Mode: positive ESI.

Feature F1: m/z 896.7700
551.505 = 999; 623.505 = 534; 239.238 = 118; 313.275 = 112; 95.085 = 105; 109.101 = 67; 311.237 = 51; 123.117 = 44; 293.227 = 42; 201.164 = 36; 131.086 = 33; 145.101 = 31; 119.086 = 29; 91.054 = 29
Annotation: [M+NH4]+ of TG 54:6, C57H98O6 (rule-based lipid annotation). RT = 1647 s.
Assigned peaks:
  95.085: C7H11+
  109.101: C8H13+
  123.117: C9H15+
  239.238: C16H31O+
  293.227: C22H29+
  311.237: C22H31O+
  313.275: C19H37O3+
  551.505: C35H67O4+
  623.505: C41H67O4+

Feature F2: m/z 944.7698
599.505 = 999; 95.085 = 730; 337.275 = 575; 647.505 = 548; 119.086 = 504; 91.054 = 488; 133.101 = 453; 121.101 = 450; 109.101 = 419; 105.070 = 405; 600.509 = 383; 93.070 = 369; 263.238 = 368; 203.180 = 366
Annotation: [M+NH4]+ of TG 58:10, C61H98O6 (rule-based lipid annotation). RT = 1591 s.
Assigned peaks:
  91.054: C7H7+
  93.070: C7H9+
  95.085: C7H11+
  105.070: C8H9+
  109.101: C8H13+
  119.086: C9H11+
  121.101: C9H13+
  133.101: C10H13+
  203.180: C15H23+
  263.238: C18H31O+
  337.275: C21H37O3+
  599.505: C39H67O4+
  647.505: C43H67O4+

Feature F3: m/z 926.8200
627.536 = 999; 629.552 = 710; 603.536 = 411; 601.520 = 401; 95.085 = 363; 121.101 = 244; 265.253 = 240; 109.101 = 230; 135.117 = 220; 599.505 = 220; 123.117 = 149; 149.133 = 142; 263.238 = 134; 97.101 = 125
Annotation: Level 3: TG 56:5 | C59H104O6 | [M+NH4]+. RT = 1669 s.
Assigned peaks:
  95.085: C7H11+
  97.101: C7H13+
  109.101: C8H13+
  121.101: C9H13+
  123.117: C9H15+
  135.117: C10H15+
  149.133: C11H17+
  263.238: C18H31O+
  265.253: C18H33O+
  599.505: C39H67O4+
  601.520: C39H69O4+
  603.536: C39H71O4+
  627.536: C41H71O4+
  629.552: C41H73O4+

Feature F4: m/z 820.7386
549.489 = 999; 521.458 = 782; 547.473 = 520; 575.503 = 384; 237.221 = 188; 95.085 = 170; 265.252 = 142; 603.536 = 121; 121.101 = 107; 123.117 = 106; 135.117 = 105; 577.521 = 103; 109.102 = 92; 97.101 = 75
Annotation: [M+NH4]+ of TG 48:2, C51H94O6 (rule-based lipid annotation). RT = 1628 s.
Assigned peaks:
  95.085: C7H11+
  97.101: C7H13+
  109.102: C8H13+
  121.101: C9H13+
  123.117: C9H15+
  135.117: C10H15+
  237.221: C16H29O+
  265.252: C18H33O+
  521.458: C33H61O4+
  547.473: C35H63O4+
  549.489: C35H65O4+
  575.503: C37H67O4+
  577.521: C37H69O4+
  603.536: C39H71O4+

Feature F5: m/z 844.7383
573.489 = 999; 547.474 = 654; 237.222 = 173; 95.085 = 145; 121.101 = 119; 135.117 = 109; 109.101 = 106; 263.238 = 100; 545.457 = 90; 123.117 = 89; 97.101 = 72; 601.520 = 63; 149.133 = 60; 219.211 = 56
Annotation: [M+NH4]+ of TG 50:4, C53H94O6 (rule-based lipid annotation). RT = 1601 s.
Assigned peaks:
  95.085: C7H11+
  97.101: C7H13+
  109.101: C8H13+
  121.101: C9H13+
  123.117: C9H15+
  135.117: C10H15+
  149.133: C11H17+
  219.211: C16H27+
  237.222: C16H29O+
  263.238: C18H31O+
  545.457: C35H61O4+
  547.474: C35H63O4+
  573.489: C37H65O4+
  601.520: C39H69O4+

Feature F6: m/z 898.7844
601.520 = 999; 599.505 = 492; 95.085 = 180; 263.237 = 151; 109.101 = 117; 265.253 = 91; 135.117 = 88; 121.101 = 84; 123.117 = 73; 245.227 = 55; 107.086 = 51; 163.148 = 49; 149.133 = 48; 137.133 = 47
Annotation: triacylglycerol; TG 54:5; C57H100O6; [M+NH4]+. RT = 1639 s.
Assigned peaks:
  95.085: C7H11+
  107.086: C8H11+
  109.101: C8H13+
  121.101: C9H13+
  123.117: C9H15+
  135.117: C10H15+
  137.133: C10H17+
  149.133: C11H17+
  163.148: C12H19+
  245.227: C18H29+
  263.237: C18H31O+
  265.253: C18H33O+
  599.505: C39H67O4+
  601.520: C39H69O4+

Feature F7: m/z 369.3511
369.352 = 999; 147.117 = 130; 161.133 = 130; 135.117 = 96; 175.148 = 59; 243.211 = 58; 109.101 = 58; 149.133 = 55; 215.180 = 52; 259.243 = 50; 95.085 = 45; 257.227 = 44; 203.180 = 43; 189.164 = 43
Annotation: Composition C27H45+; not identified further. (p = 1.00). RT = 1674 s.
Assigned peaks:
  95.085: C7H11+
  109.101: C8H13+
  135.117: C10H15+
  147.117: C11H15+
  149.133: C11H17+
  161.133: C12H17+
  175.148: C13H19+
  189.164: C14H21+
  203.180: C15H23+
  215.180: C16H23+
  243.211: C18H27+
  257.227: C19H29+
  259.243: C19H31+
  369.352: C27H45+ (precursor)

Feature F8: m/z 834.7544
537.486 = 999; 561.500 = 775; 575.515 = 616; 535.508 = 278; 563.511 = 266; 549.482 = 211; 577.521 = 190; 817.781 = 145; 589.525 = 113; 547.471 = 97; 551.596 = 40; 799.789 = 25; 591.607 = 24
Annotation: Composition C52H100NO6+; not identified further. (p = 0.98). RT = 1653 s.
Assigned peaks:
  535.508: C35H67O3+
  537.486: C34H65O4+
  547.471: C35H63O4+

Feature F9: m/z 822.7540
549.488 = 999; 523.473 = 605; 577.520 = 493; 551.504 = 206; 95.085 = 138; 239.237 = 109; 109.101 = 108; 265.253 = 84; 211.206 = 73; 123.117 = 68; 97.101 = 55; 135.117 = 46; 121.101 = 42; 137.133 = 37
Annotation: [M+NH4]+ of TG 48:1, C51H96O6 (rule-based lipid annotation). RT = 1659 s.
Assigned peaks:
  95.085: C7H11+
  97.101: C7H13+
  109.101: C8H13+
  121.101: C9H13+
  123.117: C9H15+
  135.117: C10H15+
  211.206: C14H27O+
  239.237: C16H31O+
  265.253: C18H33O+
  523.473: C33H63O4+
  549.488: C35H65O4+
  551.504: C35H67O4+
  577.520: C37H69O4+

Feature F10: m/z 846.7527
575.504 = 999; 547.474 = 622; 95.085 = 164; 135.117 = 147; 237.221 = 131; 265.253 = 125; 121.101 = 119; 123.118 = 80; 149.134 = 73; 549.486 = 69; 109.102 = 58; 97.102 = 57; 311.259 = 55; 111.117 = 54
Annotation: triacylglycerol; TG 50:3; C53H96O6; [M+NH4]+. RT = 1629 s.
Assigned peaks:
  95.085: C7H11+
  97.102: C7H13+
  109.102: C8H13+
  111.117: C8H15+
  121.101: C9H13+
  135.117: C10H15+
  237.221: C16H29O+
  265.253: C18H33O+
  311.259: C19H35O3+
  547.474: C35H63O4+
  549.486: C35H65O4+
  575.504: C37H67O4+

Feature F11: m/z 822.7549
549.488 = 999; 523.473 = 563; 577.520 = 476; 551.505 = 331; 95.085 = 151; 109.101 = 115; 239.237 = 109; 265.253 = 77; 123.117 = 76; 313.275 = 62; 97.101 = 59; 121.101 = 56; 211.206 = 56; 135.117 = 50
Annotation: Lipid: TG 48:1 (C51H96O6, [M+NH4]+). RT = 1669 s.
Assigned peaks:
  95.085: C7H11+
  97.101: C7H13+
  109.101: C8H13+
  121.101: C9H13+
  123.117: C9H15+
  135.117: C10H15+
  211.206: C14H27O+
  239.237: C16H31O+
  265.253: C18H33O+
  313.275: C19H37O3+
  523.473: C33H63O4+
  549.488: C35H65O4+
  551.505: C35H67O4+
  577.520: C37H69O4+

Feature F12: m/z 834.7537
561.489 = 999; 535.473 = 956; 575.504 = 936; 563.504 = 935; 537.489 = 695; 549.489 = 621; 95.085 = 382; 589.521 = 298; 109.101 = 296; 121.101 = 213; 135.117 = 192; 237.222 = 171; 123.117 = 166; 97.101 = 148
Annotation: [M+NH4]+ of TG 49:2, C52H96O6 (rule-based lipid annotation). RT = 1645 s.
Assigned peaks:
  95.085: C7H11+
  97.101: C7H13+
  109.101: C8H13+
  121.101: C9H13+
  123.117: C9H15+
  135.117: C10H15+
  237.222: C16H29O+
  535.473: C34H63O4+
  537.489: C34H65O4+
  549.489: C35H65O4+
  561.489: C36H65O4+
  563.504: C36H67O4+
  575.504: C37H67O4+
  589.521: C38H69O4+

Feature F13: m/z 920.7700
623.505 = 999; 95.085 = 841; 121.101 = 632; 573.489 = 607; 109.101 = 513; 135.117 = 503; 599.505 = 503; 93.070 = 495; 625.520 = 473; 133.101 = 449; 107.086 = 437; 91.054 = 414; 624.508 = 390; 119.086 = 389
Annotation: triacylglycerol; TG 56:8; C59H98O6; [M+NH4]+. Sum composition; the individual chains are not resolved. RT = 1597 s.
Assigned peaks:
  91.054: C7H7+
  93.070: C7H9+
  95.085: C7H11+
  107.086: C8H11+
  109.101: C8H13+
  119.086: C9H11+
  121.101: C9H13+
  133.101: C10H13+
  135.117: C10H15+
  573.489: C37H65O4+
  599.505: C39H67O4+
  623.505: C41H67O4+
  625.520: C41H69O4+

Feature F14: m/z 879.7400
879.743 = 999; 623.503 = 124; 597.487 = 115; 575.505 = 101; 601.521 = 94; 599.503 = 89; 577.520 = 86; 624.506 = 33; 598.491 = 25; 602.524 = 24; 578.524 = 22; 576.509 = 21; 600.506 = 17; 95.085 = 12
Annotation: C55H100NaO6+; most likely C55H100O6 as [M+Na]+. No structure assigned. (p = 0.99). RT = 1665 s.
Assigned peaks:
  95.085: C7H11+
  575.505: C37H67O4+
  577.520: C37H69O4+
  601.521: C39H69O4+
  623.503: C39H68NaO4+
  879.743: C55H100NaO6+ (precursor)

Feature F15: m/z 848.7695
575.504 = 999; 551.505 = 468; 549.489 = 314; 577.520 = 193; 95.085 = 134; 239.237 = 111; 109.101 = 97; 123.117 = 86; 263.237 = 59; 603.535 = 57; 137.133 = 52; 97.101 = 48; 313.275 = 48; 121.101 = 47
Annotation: triacylglycerol; TG 50:2; C53H98O6; [M+NH4]+. RT = 1667 s.
Assigned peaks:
  95.085: C7H11+
  97.101: C7H13+
  109.101: C8H13+
  121.101: C9H13+
  123.117: C9H15+
  137.133: C10H17+
  239.237: C16H31O+
  263.237: C18H31O+
  313.275: C19H37O3+
  549.489: C35H65O4+
  551.505: C35H67O4+
  575.504: C37H67O4+
  577.520: C37H69O4+
  603.535: C39H71O4+

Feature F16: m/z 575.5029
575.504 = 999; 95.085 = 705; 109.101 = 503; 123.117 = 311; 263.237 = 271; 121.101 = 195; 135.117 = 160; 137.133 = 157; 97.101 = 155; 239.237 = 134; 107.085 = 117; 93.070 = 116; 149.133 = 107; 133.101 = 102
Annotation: Composition C37H67O4+; not identified further. (p = 0.99). RT = 1671 s.
Assigned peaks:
  93.070: C7H9+
  95.085: C7H11+
  97.101: C7H13+
  107.085: C8H11+
  109.101: C8H13+
  121.101: C9H13+
  123.117: C9H15+
  133.101: C10H13+
  135.117: C10H15+
  137.133: C10H17+
  149.133: C11H17+
  239.237: C16H31O+
  263.237: C18H31O+
  575.504: C37H67O4+ (precursor)

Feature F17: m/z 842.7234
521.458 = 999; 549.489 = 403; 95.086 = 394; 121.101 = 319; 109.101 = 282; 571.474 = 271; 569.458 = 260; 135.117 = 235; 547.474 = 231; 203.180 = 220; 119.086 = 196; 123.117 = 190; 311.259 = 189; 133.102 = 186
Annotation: [M+NH4]+ of TG 50:5, C53H92O6 (rule-based lipid annotation). RT = 1593 s.
Assigned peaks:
  95.086: C7H11+
  109.101: C8H13+
  119.086: C9H11+
  121.101: C9H13+
  123.117: C9H15+
  133.102: C10H13+
  135.117: C10H15+
  203.180: C15H23+
  311.259: C19H35O3+
  521.458: C33H61O4+
  547.474: C35H63O4+
  549.489: C35H65O4+
  569.458: C37H61O4+
  571.474: C37H63O4+

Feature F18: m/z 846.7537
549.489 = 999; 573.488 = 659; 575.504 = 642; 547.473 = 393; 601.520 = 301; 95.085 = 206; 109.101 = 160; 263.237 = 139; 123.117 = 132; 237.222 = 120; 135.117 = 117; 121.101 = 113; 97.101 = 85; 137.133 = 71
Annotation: [M+NH4]+ of TG 50:3, C53H96O6 (rule-based lipid annotation). Only the total of carbons and double bonds is known. RT = 1638 s.
Assigned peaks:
  95.085: C7H11+
  97.101: C7H13+
  109.101: C8H13+
  121.101: C9H13+
  123.117: C9H15+
  135.117: C10H15+
  137.133: C10H17+
  237.222: C16H29O+
  263.237: C18H31O+
  547.473: C35H63O4+
  549.489: C35H65O4+
  573.488: C37H65O4+
  575.504: C37H67O4+
  601.520: C39H69O4+

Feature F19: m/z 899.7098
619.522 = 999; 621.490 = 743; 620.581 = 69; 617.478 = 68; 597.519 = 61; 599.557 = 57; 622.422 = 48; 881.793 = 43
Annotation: Ion formula probably C57H96NaO6+. RT = 1590 s.
Assigned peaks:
  599.557: C44H71+
  621.490: C41H65O4+

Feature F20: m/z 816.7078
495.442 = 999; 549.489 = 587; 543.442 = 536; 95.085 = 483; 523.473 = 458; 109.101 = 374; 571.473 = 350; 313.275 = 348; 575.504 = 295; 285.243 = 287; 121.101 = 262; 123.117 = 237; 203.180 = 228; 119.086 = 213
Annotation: Lipid: TG 48:4 (C51H90O6, [M+NH4]+). RT = 1592 s.
Assigned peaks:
  95.085: C7H11+
  109.101: C8H13+
  119.086: C9H11+
  121.101: C9H13+
  123.117: C9H15+
  203.180: C15H23+
  285.243: C17H33O3+
  313.275: C19H37O3+
  495.442: C31H59O4+
  523.473: C33H63O4+
  543.442: C35H59O4+
  549.489: C35H65O4+
  571.473: C37H63O4+
  575.504: C37H67O4+

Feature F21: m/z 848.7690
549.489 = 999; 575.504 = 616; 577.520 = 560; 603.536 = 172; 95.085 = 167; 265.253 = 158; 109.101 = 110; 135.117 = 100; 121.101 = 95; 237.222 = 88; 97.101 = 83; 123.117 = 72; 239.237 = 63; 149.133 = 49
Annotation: triacylglycerol; TG 50:2; C53H98O6; [M+NH4]+. Only the total of carbons and double bonds is known. RT = 1658 s.
Assigned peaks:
  95.085: C7H11+
  97.101: C7H13+
  109.101: C8H13+
  121.101: C9H13+
  123.117: C9H15+
  135.117: C10H15+
  149.133: C11H17+
  237.222: C16H29O+
  239.237: C16H31O+
  265.253: C18H33O+
  549.489: C35H65O4+
  575.504: C37H67O4+
  577.520: C37H69O4+
  603.536: C39H71O4+

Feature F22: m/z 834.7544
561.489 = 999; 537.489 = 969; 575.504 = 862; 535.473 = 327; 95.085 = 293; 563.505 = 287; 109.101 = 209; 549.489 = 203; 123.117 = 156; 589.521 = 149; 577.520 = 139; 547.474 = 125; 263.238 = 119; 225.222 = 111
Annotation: triacylglycerol; TG 49:2; C52H96O6; [M+NH4]+. RT = 1653 s.
Assigned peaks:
  95.085: C7H11+
  109.101: C8H13+
  123.117: C9H15+
  225.222: C15H29O+
  263.238: C18H31O+
  535.473: C34H63O4+
  537.489: C34H65O4+
  547.474: C35H63O4+
  549.489: C35H65O4+
  561.489: C36H65O4+
  563.505: C36H67O4+
  575.504: C37H67O4+
  577.520: C37H69O4+
  589.521: C38H69O4+

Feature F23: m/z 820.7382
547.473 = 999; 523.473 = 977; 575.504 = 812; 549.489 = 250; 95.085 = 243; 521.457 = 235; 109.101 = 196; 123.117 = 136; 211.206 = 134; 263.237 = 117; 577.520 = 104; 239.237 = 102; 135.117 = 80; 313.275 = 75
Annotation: [M+NH4]+ of TG 48:2, C51H94O6 (rule-based lipid annotation). RT = 1639 s.
Assigned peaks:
  95.085: C7H11+
  109.101: C8H13+
  123.117: C9H15+
  135.117: C10H15+
  211.206: C14H27O+
  239.237: C16H31O+
  263.237: C18H31O+
  313.275: C19H37O3+
  521.457: C33H61O4+
  523.473: C33H63O4+
  547.473: C35H63O4+
  549.489: C35H65O4+
  575.504: C37H67O4+
  577.520: C37H69O4+

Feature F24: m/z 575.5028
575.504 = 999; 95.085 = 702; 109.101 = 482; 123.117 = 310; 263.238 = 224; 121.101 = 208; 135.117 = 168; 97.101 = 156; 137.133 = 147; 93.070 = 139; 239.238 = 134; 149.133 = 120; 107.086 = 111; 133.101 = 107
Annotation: Composition C37H67O4+; not identified further. (p = 0.99). RT = 1645 s.
Assigned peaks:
  93.070: C7H9+
  95.085: C7H11+
  97.101: C7H13+
  107.086: C8H11+
  109.101: C8H13+
  121.101: C9H13+
  123.117: C9H15+
  133.101: C10H13+
  135.117: C10H15+
  137.133: C10H17+
  149.133: C11H17+
  239.238: C16H31O+
  263.238: C18H31O+
  575.504: C37H67O4+ (precursor)

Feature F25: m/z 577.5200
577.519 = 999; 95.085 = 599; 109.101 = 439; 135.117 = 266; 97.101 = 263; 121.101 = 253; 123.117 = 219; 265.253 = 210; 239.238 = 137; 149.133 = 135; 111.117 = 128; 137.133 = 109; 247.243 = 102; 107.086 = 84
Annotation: Composition C37H69O4+; not identified further. (p = 1.00). RT = 1661 s.
Assigned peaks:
  95.085: C7H11+
  97.101: C7H13+
  107.086: C8H11+
  109.101: C8H13+
  111.117: C8H15+
  121.101: C9H13+
  123.117: C9H15+
  135.117: C10H15+
  137.133: C10H17+
  149.133: C11H17+
  239.238: C16H31O+
  247.243: C18H31+
  265.253: C18H33O+
  577.519: C37H69O4+ (precursor)

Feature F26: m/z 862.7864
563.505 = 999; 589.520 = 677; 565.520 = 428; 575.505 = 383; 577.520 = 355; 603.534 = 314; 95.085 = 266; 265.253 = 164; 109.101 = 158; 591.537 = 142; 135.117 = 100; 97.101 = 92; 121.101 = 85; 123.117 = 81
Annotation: triacylglycerol; TG 51:2; C54H100O6; [M+NH4]+. RT = 1673 s.
Assigned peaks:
  95.085: C7H11+
  97.101: C7H13+
  109.101: C8H13+
  121.101: C9H13+
  123.117: C9H15+
  135.117: C10H15+
  265.253: C18H33O+
  563.505: C36H67O4+
  565.520: C36H69O4+
  575.505: C37H67O4+
  577.520: C37H69O4+
  589.520: C38H69O4+
  591.537: C38H71O4+
  603.534: C39H71O4+

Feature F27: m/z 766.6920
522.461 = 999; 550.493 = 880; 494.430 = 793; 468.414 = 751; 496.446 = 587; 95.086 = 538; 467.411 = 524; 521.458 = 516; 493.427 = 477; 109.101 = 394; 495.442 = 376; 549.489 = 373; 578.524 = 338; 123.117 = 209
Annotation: Level 3: TG 44:1 | C47H88O6 | [M+NH4]+. RT = 1594 s.
Assigned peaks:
  95.086: C7H11+
  109.101: C8H13+
  123.117: C9H15+
  467.411: C29H55O4+
  493.427: C31H57O4+
  495.442: C31H59O4+
  521.458: C33H61O4+
  549.489: C35H65O4+

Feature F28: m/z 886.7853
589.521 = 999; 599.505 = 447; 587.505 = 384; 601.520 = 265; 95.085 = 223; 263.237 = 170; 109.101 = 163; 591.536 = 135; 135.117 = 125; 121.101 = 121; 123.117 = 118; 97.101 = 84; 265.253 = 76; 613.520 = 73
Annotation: triacylglycerol; TG 53:4; C56H100O6; [M+NH4]+. Only the total of carbons and double bonds is known. RT = 1657 s.
Assigned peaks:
  95.085: C7H11+
  97.101: C7H13+
  109.101: C8H13+
  121.101: C9H13+
  123.117: C9H15+
  135.117: C10H15+
  263.237: C18H31O+
  265.253: C18H33O+
  587.505: C38H67O4+
  589.521: C38H69O4+
  591.536: C38H71O4+
  599.505: C39H67O4+
  601.520: C39H69O4+
  613.520: C40H69O4+

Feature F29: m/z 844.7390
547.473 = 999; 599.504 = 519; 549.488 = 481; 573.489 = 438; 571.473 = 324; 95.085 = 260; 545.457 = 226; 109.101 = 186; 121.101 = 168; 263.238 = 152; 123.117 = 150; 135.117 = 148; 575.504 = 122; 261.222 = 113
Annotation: [M+NH4]+ of TG 50:4, C53H94O6 (rule-based lipid annotation). Sum composition; the individual chains are not resolved. RT = 1611 s.
Assigned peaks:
  95.085: C7H11+
  109.101: C8H13+
  121.101: C9H13+
  123.117: C9H15+
  135.117: C10H15+
  261.222: C18H29O+
  263.238: C18H31O+
  545.457: C35H61O4+
  547.473: C35H63O4+
  549.488: C35H65O4+
  571.473: C37H63O4+
  573.489: C37H65O4+
  575.504: C37H67O4+
  599.504: C39H67O4+

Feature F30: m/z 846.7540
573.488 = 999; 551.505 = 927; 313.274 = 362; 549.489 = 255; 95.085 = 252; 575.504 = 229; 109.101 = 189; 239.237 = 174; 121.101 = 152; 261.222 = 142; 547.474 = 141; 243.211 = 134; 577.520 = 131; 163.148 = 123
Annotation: Level 3: TG 50:3 | C53H96O6 | [M+NH4]+. RT = 1649 s.
Assigned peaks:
  95.085: C7H11+
  109.101: C8H13+
  121.101: C9H13+
  163.148: C12H19+
  239.237: C16H31O+
  243.211: C18H27+
  261.222: C18H29O+
  313.274: C19H37O3+
  547.474: C35H63O4+
  549.489: C35H65O4+
  551.505: C35H67O4+
  573.488: C37H65O4+
  575.504: C37H67O4+
  577.520: C37H69O4+

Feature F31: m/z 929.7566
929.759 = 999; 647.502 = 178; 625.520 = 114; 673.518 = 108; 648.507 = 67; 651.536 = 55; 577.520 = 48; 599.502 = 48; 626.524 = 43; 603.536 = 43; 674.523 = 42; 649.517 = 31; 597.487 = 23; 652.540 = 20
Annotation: C59H102NaO6+; most likely C59H102O6 as [M+Na]+. No structure assigned. Class: Glycerolipids. (p = 0.96). RT = 1655 s.
Assigned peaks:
  577.520: C37H69O4+
  673.518: C43H70NaO4+
  929.759: C59H102NaO6+ (precursor)

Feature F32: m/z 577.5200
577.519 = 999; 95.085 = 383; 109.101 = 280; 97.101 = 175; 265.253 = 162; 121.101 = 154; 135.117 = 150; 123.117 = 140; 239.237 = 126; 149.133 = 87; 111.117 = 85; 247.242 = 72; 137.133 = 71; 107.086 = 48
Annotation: Composition C37H69O4+; not identified further. (p = 1.00). RT = 1671 s.
Assigned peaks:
  95.085: C7H11+
  97.101: C7H13+
  107.086: C8H11+
  109.101: C8H13+
  111.117: C8H15+
  121.101: C9H13+
  123.117: C9H15+
  135.117: C10H15+
  137.133: C10H17+
  149.133: C11H17+
  239.237: C16H31O+
  247.242: C18H31+
  265.253: C18H33O+
  577.519: C37H69O4+ (precursor)

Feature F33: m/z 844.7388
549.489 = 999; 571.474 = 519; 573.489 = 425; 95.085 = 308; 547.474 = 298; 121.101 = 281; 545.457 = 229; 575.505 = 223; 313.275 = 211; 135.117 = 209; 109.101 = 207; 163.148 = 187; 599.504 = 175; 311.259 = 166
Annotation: Level 3: TG 50:4 | C53H94O6 | [M+NH4]+. Sum composition; the individual chains are not resolved. RT = 1620 s.
Assigned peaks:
  95.085: C7H11+
  109.101: C8H13+
  121.101: C9H13+
  135.117: C10H15+
  163.148: C12H19+
  311.259: C19H35O3+
  313.275: C19H37O3+
  545.457: C35H61O4+
  547.474: C35H63O4+
  549.489: C35H65O4+
  571.474: C37H63O4+
  573.489: C37H65O4+
  575.505: C37H67O4+
  599.504: C39H67O4+

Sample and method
Mass spectrometer: LTQ Velos ETD
Method: LC-MS/MS lipidomics positive mode
Run type: pooled QC
Data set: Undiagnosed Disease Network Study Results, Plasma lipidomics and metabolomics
